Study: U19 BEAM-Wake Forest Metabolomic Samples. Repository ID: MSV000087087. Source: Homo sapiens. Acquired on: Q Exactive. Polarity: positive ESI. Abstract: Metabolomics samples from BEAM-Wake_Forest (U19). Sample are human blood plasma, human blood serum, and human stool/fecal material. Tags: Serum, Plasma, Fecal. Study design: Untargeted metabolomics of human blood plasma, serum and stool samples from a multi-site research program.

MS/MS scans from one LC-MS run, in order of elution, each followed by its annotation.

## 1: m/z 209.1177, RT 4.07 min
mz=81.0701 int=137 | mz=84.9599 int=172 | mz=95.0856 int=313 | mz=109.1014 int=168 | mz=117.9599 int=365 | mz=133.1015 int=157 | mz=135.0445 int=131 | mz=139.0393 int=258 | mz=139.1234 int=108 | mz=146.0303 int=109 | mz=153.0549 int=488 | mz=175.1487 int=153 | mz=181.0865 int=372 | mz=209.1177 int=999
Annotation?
The ion is C12H17O3+. (p = 0.98).
Annotated peaks: m/z 81.0701 C6H9+; m/z 95.0856 C7H11+; m/z 109.1014 C8H13+; m/z 133.1015 C10H13+ (loss of C2H4O3); m/z 135.0445 C8H7O2+ (loss of C4H10O); m/z 139.0393 C7H7O3+ (loss of C5H10); m/z 153.0549 C8H9O3+ (loss of C4H8); m/z 181.0865 C10H13O3+ (loss of C2H4); m/z 209.1177 precursor

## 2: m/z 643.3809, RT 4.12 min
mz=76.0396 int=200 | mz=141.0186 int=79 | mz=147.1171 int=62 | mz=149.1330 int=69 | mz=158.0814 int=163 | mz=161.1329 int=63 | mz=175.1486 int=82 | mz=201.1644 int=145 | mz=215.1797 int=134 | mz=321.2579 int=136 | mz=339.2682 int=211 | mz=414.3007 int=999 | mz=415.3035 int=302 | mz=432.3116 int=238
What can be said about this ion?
C32H55N2O11+; most likely C32H51NO11 as [M+NH4]+. No structure assigned. (p = 0.94).
Annotated peaks: m/z 76.0396 C2H6NO2+; m/z 141.0186 C6H5O4+; m/z 147.1171 C11H15+; m/z 149.1330 C11H17+; m/z 158.0814 C7H12NO3+; m/z 161.1329 C12H17+; m/z 175.1486 C13H19+; m/z 201.1644 C15H21+; m/z 215.1797 C16H23+; m/z 321.2579 C24H33+; m/z 339.2682 C24H35O+; m/z 414.3007 C26H40NO3+; m/z 432.3116 C26H42NO4+
Chance of each structure for C32H51NO11 [M+NH4]+: 30% Glycochenodeoxycholic acid 3-glucuronide, CC(CCC(=O)NCC(=O)O)C1CCC2C3C(O)CC4CC(OC5OC(C(=O)O)C(O)C(O)C5O)CCC4(C)C3CCC12C; 70% none of these

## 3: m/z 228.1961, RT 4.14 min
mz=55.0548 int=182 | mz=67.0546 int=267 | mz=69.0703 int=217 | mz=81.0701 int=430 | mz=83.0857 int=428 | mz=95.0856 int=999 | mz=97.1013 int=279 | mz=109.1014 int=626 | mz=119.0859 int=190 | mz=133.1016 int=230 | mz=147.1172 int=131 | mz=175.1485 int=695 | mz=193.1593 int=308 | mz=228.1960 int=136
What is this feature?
The ion is C13H26NO2+. Class: Fatty Acyls. (p = 1.00).
Annotated peaks: m/z 55.0548 C4H7+; m/z 67.0546 C5H7+; m/z 69.0703 C5H9+; m/z 81.0701 C6H9+; m/z 83.0857 C6H11+; m/z 95.0856 C7H11+; m/z 97.1013 C7H13+; m/z 109.1014 C8H13+; m/z 119.0859 C9H11+; m/z 133.1016 C10H13+ (loss of C3H13NO2); m/z 147.1172 C11H15+ (loss of C2H11NO2); m/z 175.1485 C13H19+ (loss of 2 H2O + NH3); m/z 193.1593 C13H21O+ (loss of H2O + NH3); m/z 228.1960 precursor

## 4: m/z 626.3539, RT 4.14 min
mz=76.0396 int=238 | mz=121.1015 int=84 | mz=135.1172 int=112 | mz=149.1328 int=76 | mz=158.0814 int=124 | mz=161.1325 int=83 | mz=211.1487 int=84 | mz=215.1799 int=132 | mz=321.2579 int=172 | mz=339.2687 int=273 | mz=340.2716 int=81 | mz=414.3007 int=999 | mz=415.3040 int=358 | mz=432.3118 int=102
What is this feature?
C32H52NO11+; most likely C32H51NO11 as [M+H]+. No structure assigned. Class: Steroids and steroid derivatives. (p = 0.97).
Annotated peaks: m/z 76.0396 C2H6NO2+; m/z 121.1015 C9H13+; m/z 135.1172 C10H15+; m/z 149.1328 C11H17+; m/z 158.0814 C7H12NO3+; m/z 161.1325 C12H17+; m/z 211.1487 C16H19+; m/z 215.1799 C16H23+; m/z 321.2579 C24H33+; m/z 339.2687 C24H35O+; m/z 414.3007 C26H40NO3+; m/z 432.3118 C26H42NO4+
Chance of each structure for C32H51NO11 [M+H]+: 17% Glycochenodeoxycholic acid 3-glucuronide, CC(CCC(=O)NCC(=O)O)C1CCC2C3C(O)CC4CC(OC5OC(C(=O)O)C(O)C(O)C5O)CCC4(C)C3CCC12C; 12% CC(CCC(=O)NCC(=O)O)C1CCC2C3CCC4CC(OC5OC(C(=O)O)C(O)C(O)C5O)CCC4(C)C3CC(O)C12C (in silico); 71% none of these

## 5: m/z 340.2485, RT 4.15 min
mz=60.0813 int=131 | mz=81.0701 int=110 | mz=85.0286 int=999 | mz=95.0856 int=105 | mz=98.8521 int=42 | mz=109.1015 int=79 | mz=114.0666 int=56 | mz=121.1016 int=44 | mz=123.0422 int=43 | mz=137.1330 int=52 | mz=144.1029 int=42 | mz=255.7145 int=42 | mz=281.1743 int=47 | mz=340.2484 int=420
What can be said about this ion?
[M+H]+ of CAR 12:2, C19H33NO4 (rule-based lipid annotation).
Annotated peaks: m/z 60.0813 C3H10N+; m/z 81.0701 C6H9+; m/z 85.0286 C4H5O2+; m/z 95.0856 C7H11+; m/z 109.1015 C8H13+; m/z 121.1016 C9H13+; m/z 137.1330 C10H17+; m/z 144.1029 C7H14NO2+; m/z 281.1743 C16H25O4+ (loss of C3H9N); m/z 340.2484 precursor

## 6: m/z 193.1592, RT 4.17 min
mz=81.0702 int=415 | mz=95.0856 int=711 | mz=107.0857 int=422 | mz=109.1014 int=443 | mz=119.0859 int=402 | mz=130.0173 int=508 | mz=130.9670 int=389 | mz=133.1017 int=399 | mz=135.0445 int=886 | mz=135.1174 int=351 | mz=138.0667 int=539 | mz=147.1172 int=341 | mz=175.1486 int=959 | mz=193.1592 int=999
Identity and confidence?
The ion is C13H21O+. Possibly formed in the source. (p = 0.98).
Annotated peaks: m/z 81.0702 C6H9+; m/z 95.0856 C7H11+ (loss of C6H10O); m/z 107.0857 C8H11+ (loss of C5H10O); m/z 109.1014 C8H13+ (loss of C5H8O); m/z 119.0859 C9H11+ (loss of C4H10O); m/z 133.1017 C10H13+ (loss of C3H8O); m/z 135.1174 C10H15+ (loss of C3H6O); m/z 147.1172 C11H15+ (loss of C2H6O); m/z 175.1486 C13H19+ (loss of H2O); m/z 193.1592 precursor

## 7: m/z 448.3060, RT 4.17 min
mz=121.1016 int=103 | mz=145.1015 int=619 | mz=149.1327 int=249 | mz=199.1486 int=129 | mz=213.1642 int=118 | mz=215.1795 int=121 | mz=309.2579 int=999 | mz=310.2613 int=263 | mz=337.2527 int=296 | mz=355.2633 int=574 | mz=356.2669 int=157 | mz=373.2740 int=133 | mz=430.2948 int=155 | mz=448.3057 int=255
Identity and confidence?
The ion is C26H42NO5+. Class: Steroids and steroid derivatives. (p = 1.00).
Annotated peaks: m/z 121.1016 C9H13+; m/z 145.1015 C11H13+; m/z 149.1327 C11H17+; m/z 199.1486 C15H19+; m/z 213.1642 C16H21+; m/z 215.1795 C16H23+; m/z 309.2579 C23H33+; m/z 337.2527 C24H33O+; m/z 355.2633 C24H35O2+ (loss of C2H7NO3); m/z 373.2740 C24H37O3+ (loss of C2H5NO2); m/z 430.2948 C26H40NO4+ (loss of H2O); m/z 448.3057 precursor

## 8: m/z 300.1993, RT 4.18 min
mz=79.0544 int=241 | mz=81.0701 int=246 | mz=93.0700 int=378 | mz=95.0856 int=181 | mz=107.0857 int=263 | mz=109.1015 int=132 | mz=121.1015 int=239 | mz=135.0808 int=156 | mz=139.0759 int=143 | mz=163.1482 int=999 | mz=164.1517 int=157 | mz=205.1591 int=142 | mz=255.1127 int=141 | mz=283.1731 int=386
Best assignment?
The ion is C16H30NO2S+. (p = 0.93).
Annotated peaks: m/z 79.0544 C6H7+; m/z 81.0701 C6H9+; m/z 93.0700 C7H9+; m/z 95.0856 C7H11+; m/z 107.0857 C8H11+; m/z 109.1015 C8H13+; m/z 121.1015 C9H13+; m/z 135.0808 C9H11O+; m/z 139.0759 C8H11O2+; m/z 163.1482 C12H19+; m/z 205.1591 C14H21O+ (loss of C2H9NOS); m/z 283.1731 C16H27O2S+ (loss of NH3)

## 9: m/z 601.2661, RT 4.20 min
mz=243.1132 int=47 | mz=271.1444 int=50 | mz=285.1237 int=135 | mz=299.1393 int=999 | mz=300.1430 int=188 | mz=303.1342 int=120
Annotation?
The ion is C33H37N4O7+. (p = 0.95).
Annotated peaks: m/z 243.1132 C14H15N2O2+; m/z 271.1444 C16H19N2O2+; m/z 285.1237 C16H17N2O3+; m/z 299.1393 C17H19N2O3+; m/z 303.1342 C16H19N2O4+

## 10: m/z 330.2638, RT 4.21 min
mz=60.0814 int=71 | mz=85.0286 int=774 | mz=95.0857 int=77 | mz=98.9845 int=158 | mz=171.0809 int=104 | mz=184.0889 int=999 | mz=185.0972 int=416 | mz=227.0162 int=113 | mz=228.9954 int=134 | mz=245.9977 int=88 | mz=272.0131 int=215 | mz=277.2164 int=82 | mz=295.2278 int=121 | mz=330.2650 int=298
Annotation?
Level 3: CAR 11:0 | C18H35NO4 | [M+H]+. Branching and the place of the chain on the backbone are not determined.
Annotated peaks: m/z 60.0814 C3H10N+; m/z 85.0286 C4H5O2+; m/z 95.0857 C7H11+; m/z 277.2164 C18H29O2+ (loss of 2 H2O + NH3); m/z 295.2278 C18H31O3+ (loss of H2O + NH3); m/z 330.2650 precursor

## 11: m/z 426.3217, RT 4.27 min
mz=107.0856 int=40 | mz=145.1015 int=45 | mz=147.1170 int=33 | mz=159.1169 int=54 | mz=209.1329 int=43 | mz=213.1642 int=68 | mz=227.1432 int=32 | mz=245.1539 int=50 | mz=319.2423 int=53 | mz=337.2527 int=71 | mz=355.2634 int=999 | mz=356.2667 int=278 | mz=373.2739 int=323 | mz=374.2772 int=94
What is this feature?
cholic acid, C24H40O5, [M+NH4]+, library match (level 2). SMILES CC(CCC(=O)O)C1CCC2C3C(O)CC4CC(O)CCC4(C)C3CC(O)C12C Stereochemistry is not determined. (Lipids and lipid-like molecules / Steroids and steroid derivatives).
Annotated peaks: m/z 107.0856 C8H11+; m/z 145.1015 C11H13+; m/z 147.1170 C11H15+; m/z 159.1169 C12H15+; m/z 209.1329 C16H17+; m/z 213.1642 C16H21+; m/z 227.1432 C16H19O+; m/z 337.2527 C24H33O+ (loss of H11NO4); m/z 355.2634 C24H35O2+ (loss of H9NO3); m/z 373.2739 C24H37O3+ (loss of 2 H2O + NH3)

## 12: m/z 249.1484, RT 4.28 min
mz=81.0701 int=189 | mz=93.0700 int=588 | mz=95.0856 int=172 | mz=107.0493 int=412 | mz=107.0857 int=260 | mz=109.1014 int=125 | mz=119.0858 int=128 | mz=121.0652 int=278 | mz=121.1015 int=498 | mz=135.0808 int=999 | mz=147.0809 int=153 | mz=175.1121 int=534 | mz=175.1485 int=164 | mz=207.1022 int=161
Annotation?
C15H21O3+; most likely C15H20O3 as [M+H]+. No structure assigned. (p = 0.94).
Annotated peaks: m/z 81.0701 C6H9+; m/z 93.0700 C7H9+; m/z 95.0856 C7H11+; m/z 107.0493 C7H7O+; m/z 107.0857 C8H11+; m/z 109.1014 C8H13+; m/z 119.0858 C9H11+; m/z 121.0652 C8H9O+; m/z 121.1015 C9H13+; m/z 135.0808 C9H11O+; m/z 147.0809 C10H11O+; m/z 175.1121 C12H15O+ (loss of C3H6O2); m/z 175.1485 C13H19+ (loss of C2H2O3); m/z 207.1022 C12H15O3+ (loss of C3H6)
